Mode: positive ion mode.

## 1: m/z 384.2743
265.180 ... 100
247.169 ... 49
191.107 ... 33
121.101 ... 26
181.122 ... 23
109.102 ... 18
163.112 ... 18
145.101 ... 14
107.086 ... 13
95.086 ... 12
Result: Ion C21H38NO5+, likely [M+NH4]+ of C21H34O5; structure open. Eluted at 10.4 min.
Annotated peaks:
- m/z 265.180 C16H25O3+
- m/z 191.107 C12H15O2+
- m/z 181.122 C11H17O2+
- m/z 163.112 C11H15O+
- m/z 145.101 C11H13+
- m/z 121.101 C9H13+
- m/z 109.102 C8H13+
- m/z 107.086 C8H11+
- m/z 95.086 C7H11+

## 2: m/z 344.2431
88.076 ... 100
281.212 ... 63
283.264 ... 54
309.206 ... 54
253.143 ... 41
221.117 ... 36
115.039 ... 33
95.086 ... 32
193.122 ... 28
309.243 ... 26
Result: Ion formula C18H34NO5+; adduct and structure open. Eluted at 10.3 min.
Annotated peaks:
- m/z 281.212 C17H29O3+
- m/z 115.039 C5H7O3+
- m/z 95.086 C7H11+

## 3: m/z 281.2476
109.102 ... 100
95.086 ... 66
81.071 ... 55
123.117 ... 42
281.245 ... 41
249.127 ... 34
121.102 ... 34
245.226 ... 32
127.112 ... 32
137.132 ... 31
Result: Ion formula C18H33O2+; adduct and structure open. Class: Fatty Acyls. Eluted at 10.8 min.
Annotated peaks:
- m/z 281.245 C18H33O2+ (precursor)
- m/z 245.226 C18H29+
- m/z 137.132 C10H17+
- m/z 127.112 C8H15O+
- m/z 123.117 C9H15+
- m/z 121.102 C9H13+
- m/z 109.102 C8H13+
- m/z 95.086 C7H11+
- m/z 81.071 C6H9+

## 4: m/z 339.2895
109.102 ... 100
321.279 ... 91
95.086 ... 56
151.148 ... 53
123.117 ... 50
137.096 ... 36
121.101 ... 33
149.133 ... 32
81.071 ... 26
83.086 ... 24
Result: Ion formula C21H39O3+; adduct and structure open. Eluted at 10.7 min.
Annotated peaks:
- m/z 151.148 C11H19+
- m/z 149.133 C11H17+
- m/z 137.096 C9H13O+
- m/z 123.117 C9H15+
- m/z 121.101 C9H13+
- m/z 109.102 C8H13+
- m/z 95.086 C7H11+
- m/z 83.086 C6H11+
- m/z 81.071 C6H9+

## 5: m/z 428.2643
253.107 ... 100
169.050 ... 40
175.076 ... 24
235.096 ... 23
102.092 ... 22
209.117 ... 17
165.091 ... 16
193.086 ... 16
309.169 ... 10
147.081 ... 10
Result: Ion formula C22H38NO7+; adduct and structure open. Eluted at 9.9 min.
Annotated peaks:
- m/z 253.107 C13H17O5+
- m/z 235.096 C13H15O4+
- m/z 209.117 C12H17O3+
- m/z 193.086 C11H13O3+
- m/z 175.076 C11H11O2+
- m/z 169.050 C8H9O4+
- m/z 165.091 C10H13O2+
- m/z 147.081 C10H11O+

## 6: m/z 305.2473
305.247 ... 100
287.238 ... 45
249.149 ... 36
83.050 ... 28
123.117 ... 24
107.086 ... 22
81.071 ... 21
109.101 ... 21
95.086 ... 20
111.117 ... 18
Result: Ion formula C20H33O2+; adduct and structure open. Eluted at 10.8 min.
Annotated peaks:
- m/z 305.247 C20H33O2+ (precursor)
- m/z 287.238 C20H31O+
- m/z 123.117 C9H15+
- m/z 111.117 C8H15+
- m/z 109.101 C8H13+
- m/z 107.086 C8H11+
- m/z 95.086 C7H11+
- m/z 83.050 C5H7O+
- m/z 81.071 C6H9+

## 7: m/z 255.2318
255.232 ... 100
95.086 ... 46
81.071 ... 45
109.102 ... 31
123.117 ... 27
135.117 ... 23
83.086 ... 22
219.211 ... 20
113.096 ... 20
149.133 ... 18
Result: Ion formula C16H31O2+; adduct and structure open. Eluted at 10.6 min.
Annotated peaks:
- m/z 255.232 C16H31O2+ (precursor)
- m/z 219.211 C16H27+
- m/z 135.117 C10H15+
- m/z 123.117 C9H15+
- m/z 113.096 C7H13O+
- m/z 109.102 C8H13+
- m/z 95.086 C7H11+
- m/z 83.086 C6H11+
- m/z 81.071 C6H9+

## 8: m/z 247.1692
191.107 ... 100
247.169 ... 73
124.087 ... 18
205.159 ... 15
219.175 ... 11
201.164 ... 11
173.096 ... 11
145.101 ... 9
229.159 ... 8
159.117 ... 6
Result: Ion formula C16H23O2+; adduct and structure open. Eluted at 10.0 min.
Annotated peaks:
- m/z 247.169 C16H23O2+ (precursor)
- m/z 229.159 C16H21O+
- m/z 219.175 C15H23O+
- m/z 205.159 C14H21O+
- m/z 201.164 C15H21+
- m/z 191.107 C12H15O2+
- m/z 173.096 C12H13O+
- m/z 159.117 C12H15+
- m/z 145.101 C11H13+

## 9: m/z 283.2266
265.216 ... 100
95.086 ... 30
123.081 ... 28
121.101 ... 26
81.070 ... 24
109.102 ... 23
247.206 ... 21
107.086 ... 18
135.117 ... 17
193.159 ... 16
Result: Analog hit: FA 18:2;O | [M+H]+ | delta -14.0157 | -CH2. Likely C17H30O3, observed as [M+H]+. Reads as one CH2 fewer (demethylated form or lower homolog). The formula is firmer than the structure. Eluted at 10.3 min.
Annotated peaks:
- m/z 265.216 C17H29O2+
- m/z 247.206 C17H27O+
- m/z 135.117 C10H15+
- m/z 121.101 C9H13+
- m/z 109.102 C8H13+
- m/z 107.086 C8H11+
- m/z 95.086 C7H11+
- m/z 81.070 C6H9+

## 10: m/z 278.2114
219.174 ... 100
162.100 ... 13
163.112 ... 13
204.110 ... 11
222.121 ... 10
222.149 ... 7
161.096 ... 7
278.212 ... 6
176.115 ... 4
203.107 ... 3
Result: Ion formula C17H28NO2+; adduct and structure open. Class: Benzene and substituted derivatives. Eluted at 10.4 min.
Annotated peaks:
- m/z 278.212 C17H28NO2+ (precursor)
- m/z 222.149 C13H20NO2+
- m/z 219.174 C15H23O+
- m/z 163.112 C11H15O+
- m/z 161.096 C11H13O+

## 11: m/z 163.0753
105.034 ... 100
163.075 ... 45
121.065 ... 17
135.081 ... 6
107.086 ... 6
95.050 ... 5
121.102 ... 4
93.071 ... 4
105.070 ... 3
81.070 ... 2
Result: Ion formula C10H11O2+; adduct and structure open. Eluted at 10.3 min.
Annotated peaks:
- m/z 163.075 C10H11O2+ (precursor)
- m/z 135.081 C9H11O+
- m/z 121.065 C8H9O+
- m/z 107.086 C8H11+
- m/z 105.034 C7H5O+
- m/z 95.050 C6H7O+

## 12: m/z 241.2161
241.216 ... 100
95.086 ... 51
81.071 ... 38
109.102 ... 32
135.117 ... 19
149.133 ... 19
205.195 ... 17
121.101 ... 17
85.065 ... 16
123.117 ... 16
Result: Ion C15H29O2+, likely [M+H]+ of C15H28O2; structure open. Eluted at 10.4 min.
Annotated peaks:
- m/z 241.216 C15H29O2+ (precursor)
- m/z 205.195 C15H25+
- m/z 123.117 C9H15+
- m/z 121.101 C9H13+
- m/z 109.102 C8H13+
- m/z 95.086 C7H11+
- m/z 85.065 C5H9O+
- m/z 81.071 C6H9+

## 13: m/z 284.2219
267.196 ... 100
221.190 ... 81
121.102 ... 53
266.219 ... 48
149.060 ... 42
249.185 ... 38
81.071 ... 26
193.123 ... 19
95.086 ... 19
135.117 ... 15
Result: Ion formula C16H30NO3+; adduct and structure open. Eluted at 10.0 min.
Annotated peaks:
- m/z 267.196 C16H27O3+
- m/z 249.185 C16H25O2+
- m/z 221.190 C15H25O+
- m/z 149.060 C9H9O2+
- m/z 135.117 C10H15+
- m/z 121.102 C9H13+
- m/z 95.086 C7H11+
- m/z 81.071 C6H9+

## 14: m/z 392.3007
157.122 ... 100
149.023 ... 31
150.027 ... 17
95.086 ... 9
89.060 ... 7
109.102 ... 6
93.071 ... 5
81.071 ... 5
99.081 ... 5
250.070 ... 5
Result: Ion C20H42NO6+, likely [M+NH4]+ of C20H38O6; structure open. Eluted at 10.9 min.
Annotated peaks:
- m/z 157.122 C9H17O2+
- m/z 109.102 C8H13+
- m/z 99.081 C6H11O+
- m/z 95.086 C7H11+
- m/z 93.071 C7H9+
- m/z 89.060 C4H9O2+
- m/z 81.071 C6H9+
Candidates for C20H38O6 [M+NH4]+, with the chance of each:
- 2-[2-(2-heptanoyloxyethoxy)ethoxy]ethyl heptanoate, CCCCCCC(=O)OCCOCCOCCOC(=O)CCCCCC 0.38
- none of these 0.62

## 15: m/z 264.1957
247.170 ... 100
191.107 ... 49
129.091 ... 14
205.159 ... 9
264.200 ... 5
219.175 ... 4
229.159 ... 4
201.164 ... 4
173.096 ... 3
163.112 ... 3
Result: Ion formula C16H26NO2+; adduct and structure open. Eluted at 10.0 min.
Annotated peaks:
- m/z 264.200 C16H26NO2+ (precursor)
- m/z 247.170 C16H23O2+
- m/z 205.159 C14H21O+
- m/z 191.107 C12H15O2+
- m/z 129.091 C7H13O2+

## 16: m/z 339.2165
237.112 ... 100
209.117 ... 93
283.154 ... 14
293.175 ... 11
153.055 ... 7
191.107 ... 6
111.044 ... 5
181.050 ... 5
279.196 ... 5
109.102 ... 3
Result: Ion C19H31O5+, likely [M+H]+ of C19H30O5; structure open. Class: Carboxylic acids and derivatives. Eluted at 10.3 min.
Annotated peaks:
- m/z 279.196 C17H27O3+
- m/z 237.112 C13H17O4+
- m/z 209.117 C12H17O3+
- m/z 191.107 C12H15O2+
- m/z 181.050 C9H9O4+
- m/z 153.055 C8H9O3+
- m/z 111.044 C6H7O2+

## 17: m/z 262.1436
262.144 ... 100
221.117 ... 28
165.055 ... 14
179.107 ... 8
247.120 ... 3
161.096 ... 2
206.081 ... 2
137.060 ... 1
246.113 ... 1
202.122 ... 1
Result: Ion formula C15H20NO3+; adduct and structure open. Eluted at 10.4 min.
Annotated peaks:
- m/z 262.144 C15H20NO3+ (precursor)
- m/z 246.113 C14H16NO3+
- m/z 221.117 C13H17O3+
- m/z 206.081 C11H12NO3+
- m/z 179.107 C11H15O2+
- m/z 165.055 C9H9O3+
- m/z 161.096 C11H13O+
- m/z 137.060 C8H9O2+

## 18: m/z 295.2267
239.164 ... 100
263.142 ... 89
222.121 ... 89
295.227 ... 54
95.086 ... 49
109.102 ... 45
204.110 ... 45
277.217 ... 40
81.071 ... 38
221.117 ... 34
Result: Ion formula C18H31O3+; adduct and structure open. Eluted at 10.7 min.
Annotated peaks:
- m/z 295.227 C18H31O3+ (precursor)
- m/z 277.217 C18H29O2+
- m/z 239.164 C14H23O3+
- m/z 109.102 C8H13+
- m/z 95.086 C7H11+
- m/z 81.071 C6H9+

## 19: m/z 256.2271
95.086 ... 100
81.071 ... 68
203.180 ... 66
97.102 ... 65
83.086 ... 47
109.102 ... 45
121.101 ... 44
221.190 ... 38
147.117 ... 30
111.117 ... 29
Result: Ion formula C15H30NO2+; adduct and structure open. Eluted at 10.2 min.
Annotated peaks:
- m/z 221.190 C15H25O+
- m/z 203.180 C15H23+
- m/z 121.101 C9H13+
- m/z 111.117 C8H15+
- m/z 109.102 C8H13+
- m/z 97.102 C7H13+
- m/z 95.086 C7H11+
- m/z 83.086 C6H11+
- m/z 81.071 C6H9+

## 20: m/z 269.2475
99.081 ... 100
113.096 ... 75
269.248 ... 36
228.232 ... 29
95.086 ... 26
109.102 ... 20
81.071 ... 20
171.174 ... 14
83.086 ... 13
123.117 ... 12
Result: Ion formula C17H33O2+; adduct and structure open. Eluted at 10.7 min.
Annotated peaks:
- m/z 269.248 C17H33O2+ (precursor)
- m/z 171.174 C11H23O+
- m/z 123.117 C9H15+
- m/z 113.096 C7H13O+
- m/z 109.102 C8H13+
- m/z 99.081 C6H11O+
- m/z 95.086 C7H11+
- m/z 83.086 C6H11+
- m/z 81.071 C6H9+

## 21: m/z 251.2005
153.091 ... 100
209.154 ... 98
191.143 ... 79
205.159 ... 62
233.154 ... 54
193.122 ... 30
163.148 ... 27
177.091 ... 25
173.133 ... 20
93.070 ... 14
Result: Ion formula C16H27O2+; adduct and structure open. Eluted at 10.2 min.
Annotated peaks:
- m/z 209.154 C13H21O2+
- m/z 205.159 C14H21O+
- m/z 193.122 C12H17O2+
- m/z 191.143 C13H19O+
- m/z 173.133 C13H17+
- m/z 163.148 C12H19+
- m/z 153.091 C9H13O2+
- m/z 93.070 C7H9+

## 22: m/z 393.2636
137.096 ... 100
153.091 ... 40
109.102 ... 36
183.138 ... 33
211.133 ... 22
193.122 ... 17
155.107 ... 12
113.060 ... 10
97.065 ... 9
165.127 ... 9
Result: Ion formula C23H37O5+; adduct and structure open. Eluted at 10.1 min.
Annotated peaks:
- m/z 211.133 C12H19O3+
- m/z 193.122 C12H17O2+
- m/z 183.138 C11H19O2+
- m/z 165.127 C11H17O+
- m/z 155.107 C9H15O2+
- m/z 153.091 C9H13O2+
- m/z 137.096 C9H13O+
- m/z 113.060 C6H9O2+
- m/z 109.102 C8H13+
- m/z 97.065 C6H9O+

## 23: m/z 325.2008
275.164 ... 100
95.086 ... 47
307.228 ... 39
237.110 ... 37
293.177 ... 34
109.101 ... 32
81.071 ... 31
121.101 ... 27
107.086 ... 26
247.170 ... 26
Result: Ion formula C18H29O5+; adduct and structure open. Eluted at 9.9 min.
Annotated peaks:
- m/z 275.164 C17H23O3+
- m/z 247.170 C16H23O2+
- m/z 121.101 C9H13+
- m/z 109.101 C8H13+
- m/z 107.086 C8H11+
- m/z 95.086 C7H11+
- m/z 81.071 C6H9+

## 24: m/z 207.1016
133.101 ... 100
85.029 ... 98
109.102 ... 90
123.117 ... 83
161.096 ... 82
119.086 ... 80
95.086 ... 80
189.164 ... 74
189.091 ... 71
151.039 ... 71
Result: Ion formula C12H15O3+; adduct and structure open. Eluted at 10.3 min.
Annotated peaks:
- m/z 189.091 C12H13O2+
- m/z 161.096 C11H13O+
- m/z 151.039 C8H7O3+
- m/z 133.101 C10H13+
- m/z 123.117 C9H15+
- m/z 119.086 C9H11+
- m/z 109.102 C8H13+
- m/z 95.086 C7H11+
- m/z 85.029 C4H5O2+

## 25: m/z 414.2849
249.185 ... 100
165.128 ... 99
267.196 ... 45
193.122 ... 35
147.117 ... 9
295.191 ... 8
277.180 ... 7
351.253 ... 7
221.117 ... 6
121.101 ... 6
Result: Ion C22H40NO6+, likely [M+NH4]+ of C22H36O6; structure open. Eluted at 10.1 min.
Annotated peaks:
- m/z 351.253 C21H35O4+
- m/z 295.191 C17H27O4+
- m/z 267.196 C16H27O3+
- m/z 249.185 C16H25O2+
- m/z 221.117 C13H17O3+
- m/z 193.122 C12H17O2+
- m/z 165.128 C11H17O+
- m/z 147.117 C11H15+
- m/z 121.101 C9H13+

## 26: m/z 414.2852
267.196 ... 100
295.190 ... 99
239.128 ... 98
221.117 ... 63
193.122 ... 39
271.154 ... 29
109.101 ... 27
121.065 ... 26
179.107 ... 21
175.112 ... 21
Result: Ion C22H40NO6+, likely [M+NH4]+ of C22H36O6; structure open. Eluted at 10.6 min.
Annotated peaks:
- m/z 295.190 C17H27O4+
- m/z 271.154 C14H23O5+
- m/z 267.196 C16H27O3+
- m/z 239.128 C13H19O4+
- m/z 193.122 C12H17O2+
- m/z 179.107 C11H15O2+
- m/z 175.112 C12H15O+
- m/z 121.065 C8H9O+
- m/z 109.101 C8H13+

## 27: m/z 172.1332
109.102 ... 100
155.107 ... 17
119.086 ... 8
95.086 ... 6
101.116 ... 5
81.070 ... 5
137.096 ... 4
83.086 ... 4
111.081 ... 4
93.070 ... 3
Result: Ion C9H18NO2+, likely [M+NH4]+ of C9H14O2; structure open. Eluted at 10.8 min.
Annotated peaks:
- m/z 155.107 C9H15O2+
- m/z 137.096 C9H13O+
- m/z 119.086 C9H11+
- m/z 111.081 C7H11O+
- m/z 109.102 C8H13+
- m/z 95.086 C7H11+
- m/z 83.086 C6H11+
- m/z 81.070 C6H9+

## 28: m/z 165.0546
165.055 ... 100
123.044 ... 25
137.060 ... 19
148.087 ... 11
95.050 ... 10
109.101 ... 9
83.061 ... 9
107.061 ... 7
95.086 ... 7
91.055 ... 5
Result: Ion formula C9H9O3+; adduct and structure open. Eluted at 10.4 min.
Annotated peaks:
- m/z 165.055 C9H9O3+ (precursor)
- m/z 137.060 C8H9O2+
- m/z 123.044 C7H7O2+
- m/z 95.050 C6H7O+
- m/z 91.055 C7H7+

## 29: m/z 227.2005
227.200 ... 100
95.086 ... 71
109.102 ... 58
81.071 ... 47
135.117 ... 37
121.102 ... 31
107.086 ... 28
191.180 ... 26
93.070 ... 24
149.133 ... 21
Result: Ion formula C14H27O2+; adduct and structure open. Eluted at 10.0 min.
Annotated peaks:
- m/z 227.200 C14H27O2+ (precursor)
- m/z 191.180 C14H23+
- m/z 149.133 C11H17+
- m/z 121.102 C9H13+
- m/z 109.102 C8H13+
- m/z 107.086 C8H11+
- m/z 95.086 C7H11+
- m/z 93.070 C7H9+
- m/z 81.071 C6H9+

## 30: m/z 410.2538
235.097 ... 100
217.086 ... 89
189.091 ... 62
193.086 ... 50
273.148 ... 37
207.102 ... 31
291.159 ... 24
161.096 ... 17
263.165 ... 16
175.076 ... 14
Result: Ion C22H36NO6+, likely [M+NH4]+ of C22H32O6; structure open. Eluted at 10.2 min.
Annotated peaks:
- m/z 263.165 C16H23O3+
- m/z 235.097 C13H15O4+
- m/z 217.086 C13H13O3+
- m/z 207.102 C12H15O3+
- m/z 193.086 C11H13O3+
- m/z 189.091 C12H13O2+
- m/z 175.076 C11H11O2+
- m/z 161.096 C11H13O+

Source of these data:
Source given for the study: environmental samples
Instrument: Q Exactive
Study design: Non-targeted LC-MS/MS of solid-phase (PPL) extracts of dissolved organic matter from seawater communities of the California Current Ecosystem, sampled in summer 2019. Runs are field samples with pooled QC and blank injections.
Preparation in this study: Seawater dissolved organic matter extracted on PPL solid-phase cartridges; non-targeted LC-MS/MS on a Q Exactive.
Sample metadata: material: seawater dissolved organic matter, PPL extract; setting: California Current Ecosystem, summer 2019; extract: PPL solid-phase extraction
Title: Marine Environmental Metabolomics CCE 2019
